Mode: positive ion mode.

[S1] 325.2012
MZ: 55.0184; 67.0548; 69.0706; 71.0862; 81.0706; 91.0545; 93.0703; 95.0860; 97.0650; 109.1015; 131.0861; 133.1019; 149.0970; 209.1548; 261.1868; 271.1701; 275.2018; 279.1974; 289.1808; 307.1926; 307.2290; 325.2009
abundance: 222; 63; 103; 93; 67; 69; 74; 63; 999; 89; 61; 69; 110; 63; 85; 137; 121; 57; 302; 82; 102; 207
label: C3H3O+; C5H7+; C5H9+; C5H11+; C6H9+; C7H7+; C7H9+; C7H11+; C6H9O+; C8H13+; C10H11+; C10H13+; C10H13O+; C13H21O2+; -; C18H23O2+ (loss of 3 H2O); -; -; C18H25O3+ (loss of 2 H2O); -; -; C18H29O5+ precursor
Result: Composition C18H29O5+; not identified further. Confidence 0.98. Elutes at 9.8 min.

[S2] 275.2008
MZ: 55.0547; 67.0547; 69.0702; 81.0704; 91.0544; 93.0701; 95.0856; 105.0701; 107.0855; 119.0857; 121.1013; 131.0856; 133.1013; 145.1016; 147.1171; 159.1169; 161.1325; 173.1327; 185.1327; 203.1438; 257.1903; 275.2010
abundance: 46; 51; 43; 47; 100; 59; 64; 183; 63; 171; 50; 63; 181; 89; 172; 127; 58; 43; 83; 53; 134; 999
label: C4H7+; C5H7+; C5H9+; C6H9+; C7H7+; C7H9+; C7H11+; C8H9+; C8H11+; C9H11+; C9H13+; C10H11+; C10H13+; C11H13+; C11H15+; C12H15+; C12H17+; C13H17+; C14H17+ (loss of C4H10O2); C14H19O+ (loss of C4H8O); C18H25O+ (loss of H2O); C18H27O2+ precursor
Result: Composition C18H27O2+; not identified further. Likely class: Fatty Acyls. Confidence 1.00. Elutes at 9.8 min.

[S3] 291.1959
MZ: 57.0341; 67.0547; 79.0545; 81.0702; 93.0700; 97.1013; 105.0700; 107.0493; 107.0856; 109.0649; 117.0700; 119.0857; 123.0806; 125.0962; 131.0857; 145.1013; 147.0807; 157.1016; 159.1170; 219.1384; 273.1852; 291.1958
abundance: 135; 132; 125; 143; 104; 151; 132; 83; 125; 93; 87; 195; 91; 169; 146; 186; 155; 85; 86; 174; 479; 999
label: -; C5H7+; C6H7+; C6H9+; C7H9+; C7H13+; C8H9+; C7H7O+; C8H11+; C7H9O+; C9H9+; C9H11+; C8H11O+; C8H13O+; C10H11+; C11H13+; C10H11O+; C12H13+; C12H15+; -; C18H25O2+ (loss of H2O); C18H27O3+ precursor
Result: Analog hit: FA 18:2;O3 | [M+H-2H2O]+ | delta -2.0157 | -H2. That gives C18H27O3+. The formula is firmer than the structure. Elutes at 9.8 min.

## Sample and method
Instrument: Q Exactive
Sample metadata: extract: methanol-water 1:1; method: reverse phase C18, positive ESI, Q Exactive; material: Tomato
Study: Burger ingredients common human diet
Tags: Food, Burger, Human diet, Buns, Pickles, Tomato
